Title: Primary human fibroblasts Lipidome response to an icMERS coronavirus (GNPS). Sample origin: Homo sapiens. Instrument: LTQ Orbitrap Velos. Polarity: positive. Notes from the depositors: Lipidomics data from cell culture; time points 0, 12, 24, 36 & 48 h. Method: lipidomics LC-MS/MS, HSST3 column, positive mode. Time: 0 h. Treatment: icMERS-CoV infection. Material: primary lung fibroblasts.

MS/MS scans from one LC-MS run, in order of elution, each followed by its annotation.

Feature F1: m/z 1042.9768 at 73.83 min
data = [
    (687.6282, 100, "C45H83O4+"),
    (715.6589, 59, "C47H87O4+"),
    (321.3149, 17, "C22H41O+"),
    (95.0858, 16, "C7H11+"),
    (97.1015, 12, "C7H13+"),
    (109.1014, 11, "C8H13+"),
    (123.1170, 10, "C9H15+"),
    (111.1170, 9, "C8H15+"),
    (135.1167, 9, "C10H15+"),
    (293.2853, 8, "C20H37O+"),
    (121.1011, 6, "C9H13+"),
    (149.1326, 6, "C11H17+"),
    (137.1321, 5, "C10H17+"),
    (303.3042, 4),
    (659.6022, 4),
    (395.3494, 3),
    (275.2736, 3)
]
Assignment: C67H128NO6+; most likely C67H124O6 as [M+NH4]+. No structure assigned. Likely class: Glycerolipids.

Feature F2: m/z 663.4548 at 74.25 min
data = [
    (495.2657, 100, "C30H40O4P+"),
    (551.3289, 49, "C34H48O4P+"),
    (439.2035, 18, "C26H32O4P+"),
    (356.3889, 15),
    (607.3910, 12, "C38H56O4P+ (C4H8 lost)"),
    (352.3937, 6),
    (644.7066, 5),
    (338.3798, 5),
    (350.3780, 4)
]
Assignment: C42H63O4P, seen as [M+H]+. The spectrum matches Tris(2,4-di-tert-butylphenyl)phosphate, CC(C)(C)c1ccc(OP(=O)(Oc2ccc(C(C)(C)C)cc2C(C)(C)C)Oc2ccc(C(C)(C)C)cc2C(C)(C)C)c(C(C)(C)C)c1 (MSI level 2). Stereochemistry is not determined.

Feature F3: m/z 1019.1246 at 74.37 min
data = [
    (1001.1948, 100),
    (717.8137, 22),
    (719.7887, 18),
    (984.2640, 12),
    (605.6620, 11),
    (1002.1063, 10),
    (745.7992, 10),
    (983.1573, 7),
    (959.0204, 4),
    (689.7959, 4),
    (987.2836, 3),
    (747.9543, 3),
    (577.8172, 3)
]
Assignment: Unknown.

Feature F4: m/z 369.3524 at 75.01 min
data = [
    (369.3522, 100, "precursor"),
    (161.1327, 14, "C12H17+"),
    (147.1170, 13, "C11H15+"),
    (135.1170, 11, "C10H15+"),
    (109.1014, 7, "C8H13+"),
    (175.1482, 6, "C13H19+"),
    (243.2111, 6, "C18H27+"),
    (259.2422, 6, "C19H31+"),
    (149.1326, 6, "C11H17+"),
    (95.0857, 5, "C7H11+"),
    (215.1794, 5, "C16H23+"),
    (189.1638, 5, "C14H21+"),
    (203.1794, 5, "C15H23+"),
    (257.2267, 4, "C19H29+"),
    (123.1170, 4, "C9H15+"),
    (233.2264, 4, "C17H29+"),
    (287.2737, 4, "C21H35+ (C6H10 lost)"),
    (273.2580, 4, "C20H33+ (C7H12 lost)"),
    (121.1014, 3, "C9H13+"),
    (163.1483, 3, "C12H19+"),
    (327.0784, 3),
    (229.1953, 3, "C17H25+")
]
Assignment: Composition C27H45+; not identified further.

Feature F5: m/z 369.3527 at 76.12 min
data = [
    (369.3524, 100, "precursor"),
    (147.1169, 22, "C11H15+"),
    (161.1325, 19, "C12H17+"),
    (135.1168, 18, "C10H15+"),
    (327.0782, 13),
    (109.1013, 13, "C8H13+"),
    (95.0857, 10, "C7H11+"),
    (215.1793, 9, "C16H23+"),
    (175.1480, 9, "C13H19+"),
    (149.1325, 9, "C11H17+"),
    (259.2419, 9, "C19H31+"),
    (243.2110, 8, "C18H27+"),
    (257.2264, 7, "C19H29+"),
    (123.1168, 7, "C9H15+"),
    (203.1793, 7, "C15H23+"),
    (189.1638, 6, "C14H21+"),
    (163.1483, 6, "C12H19+"),
    (233.2262, 6, "C17H29+"),
    (121.1012, 6, "C9H13+"),
    (287.2739, 6, "C21H35+ (C6H10 lost)"),
    (273.2573, 5, "C20H33+ (C7H12 lost)"),
    (229.1948, 5, "C17H25+")
]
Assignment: Composition C27H45+; not identified further.

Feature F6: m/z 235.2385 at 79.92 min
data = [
    (118.1228, 100, "C6H16NO+"),
    (179.1067, 19)
]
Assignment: Composition C12H31N2O2+; not identified further.

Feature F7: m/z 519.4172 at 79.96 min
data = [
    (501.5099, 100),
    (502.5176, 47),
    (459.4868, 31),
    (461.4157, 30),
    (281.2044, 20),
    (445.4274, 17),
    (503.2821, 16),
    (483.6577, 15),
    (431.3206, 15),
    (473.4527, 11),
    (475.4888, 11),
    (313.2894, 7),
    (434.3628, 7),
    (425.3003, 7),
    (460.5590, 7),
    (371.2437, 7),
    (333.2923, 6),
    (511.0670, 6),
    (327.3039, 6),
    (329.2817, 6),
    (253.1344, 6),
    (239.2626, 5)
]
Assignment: Unknown.

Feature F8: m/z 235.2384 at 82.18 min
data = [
    (118.1228, 100, "C6H16NO+"),
    (179.1068, 18)
]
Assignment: Composition C12H31N2O2+; not identified further.

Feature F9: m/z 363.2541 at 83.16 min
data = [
    (149.0234, 100, "C8H5O3+"),
    (280.9046, 27),
    (109.1012, 26, "C8H13+"),
    (123.1169, 21, "C9H15+"),
    (251.0482, 18),
    (123.0798, 11, "C8H11O+"),
    (121.1013, 10, "C9H13+"),
    (95.0860, 10, "C7H11+"),
    (263.9023, 9),
    (111.1174, 9, "C8H15+"),
    (281.9092, 8),
    (163.1483, 8, "C12H19+"),
    (107.9674, 7),
    (128.8501, 7),
    (342.8795, 7),
    (217.1043, 6),
    (232.2220, 6),
    (215.2091, 6),
    (134.8807, 6),
    (354.9619, 5)
]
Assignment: C22H35O4+; most likely C22H34O4 as [M+H]+. No structure assigned. Likely class: Benzene and substituted derivatives.
Structure candidates for C22H34O4 [M+H]+, most likely first: 0.21 Diheptyl phthalate, CCCCCCCOC(=O)c1ccccc1C(=O)OCCCCCCC | 0.05 Diisoheptyl phthalate, CC(C)CCCCOC(=O)c1ccccc1C(=O)OCCCCC(C)C | 0.03 2-tetradecoxycarbonylbenzoic acid, CCCCCCCCCCCCCCOC(=O)c1ccccc1C(=O)O | 0.71 other

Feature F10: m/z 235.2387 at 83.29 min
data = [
    (118.1229, 100, "C6H16NO+"),
    (179.1067, 6)
]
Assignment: Composition C12H31N2O2+; not identified further.

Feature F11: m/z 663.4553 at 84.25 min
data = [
    (495.2661, 100, "C30H40O4P+"),
    (551.3292, 76, "C34H48O4P+"),
    (607.3916, 21, "C38H56O4P+ (C4H8 lost)"),
    (439.2039, 12, "C26H32O4P+")
]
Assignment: [M+H]+, C42H63O4P, CC(C)(C)c1ccc(OP(=O)(Oc2ccc(C(C)(C)C)cc2C(C)(C)C)Oc2ccc(C(C)(C)C)cc2C(C)(C)C)c(C(C)(C)C)c1, Tris(2,4-di-tert-butylphenyl)phosphate [level 2]

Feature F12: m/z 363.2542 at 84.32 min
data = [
    (149.0233, 100, "C8H5O3+"),
    (280.9034, 26),
    (322.9142, 17),
    (109.1014, 17, "C8H13+"),
    (251.0476, 15),
    (123.0808, 10, "C8H11O+"),
    (121.1006, 10, "C9H13+"),
    (307.1078, 10),
    (321.9279, 9),
    (133.0860, 9),
    (97.1016, 8, "C7H13+"),
    (170.2122, 7),
    (199.7649, 7),
    (149.1315, 6),
    (176.9532, 6),
    (137.0958, 6, "C9H13O+"),
    (123.1172, 6, "C9H15+"),
    (155.8474, 6),
    (231.9226, 6),
    (107.9677, 6),
    (150.9051, 5),
    (236.1862, 5)
]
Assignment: C22H35O4+; most likely C22H34O4 as [M+H]+. No structure assigned. Likely class: Benzene and substituted derivatives.
Structure candidates for C22H34O4 [M+H]+, most likely first: 0.21 Diheptyl phthalate, CCCCCCCOC(=O)c1ccccc1C(=O)OCCCCCCC | 0.05 Diisoheptyl phthalate, CC(C)CCCCOC(=O)c1ccccc1C(=O)OCCCCC(C)C | 0.03 2-tetradecoxycarbonylbenzoic acid, CCCCCCCCCCCCCCOC(=O)c1ccccc1C(=O)O | 0.71 other

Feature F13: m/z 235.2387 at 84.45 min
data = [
    (118.1229, 100, "C6H16NO+"),
    (179.1069, 24),
    (165.1385, 4)
]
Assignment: Composition C12H31N2O2+; not identified further.

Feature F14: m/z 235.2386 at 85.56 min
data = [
    (118.1229, 100, "C6H16NO+"),
    (179.1067, 6)
]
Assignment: Composition C12H31N2O2+; not identified further.

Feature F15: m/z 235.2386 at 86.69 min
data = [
    (118.1228, 100, "C6H16NO+"),
    (179.1066, 15)
]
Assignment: Composition C12H31N2O2+; not identified further.

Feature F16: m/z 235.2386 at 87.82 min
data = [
    (118.1228, 100, "C6H16NO+"),
    (179.1069, 10)
]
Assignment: Composition C12H31N2O2+; not identified further.

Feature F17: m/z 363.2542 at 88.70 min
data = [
    (149.0234, 100, "C8H5O3+"),
    (280.9036, 35),
    (322.9155, 16),
    (251.0459, 15),
    (109.1014, 13, "C8H13+"),
    (307.1095, 12),
    (95.0853, 10, "C7H11+"),
    (123.1159, 8),
    (263.8997, 8),
    (137.0958, 7, "C9H13O+"),
    (107.9666, 7),
    (201.1252, 7),
    (308.9806, 7),
    (304.9061, 7),
    (123.0794, 6),
    (260.9141, 6),
    (196.1239, 6),
    (152.8657, 6)
]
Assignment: C22H35O4+; most likely C22H34O4 as [M+H]+. No structure assigned.
Structure candidates for C22H34O4 [M+H]+, most likely first: 0.21 Diheptyl phthalate, CCCCCCCOC(=O)c1ccccc1C(=O)OCCCCCCC | 0.05 Diisoheptyl phthalate, CC(C)CCCCOC(=O)c1ccccc1C(=O)OCCCCC(C)C | 0.03 2-tetradecoxycarbonylbenzoic acid, CCCCCCCCCCCCCCOC(=O)c1ccccc1C(=O)O | 0.71 other

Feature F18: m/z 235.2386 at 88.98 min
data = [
    (118.1228, 100, "C6H16NO+"),
    (179.1067, 23),
    (165.1385, 4)
]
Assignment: Composition C12H31N2O2+; not identified further.
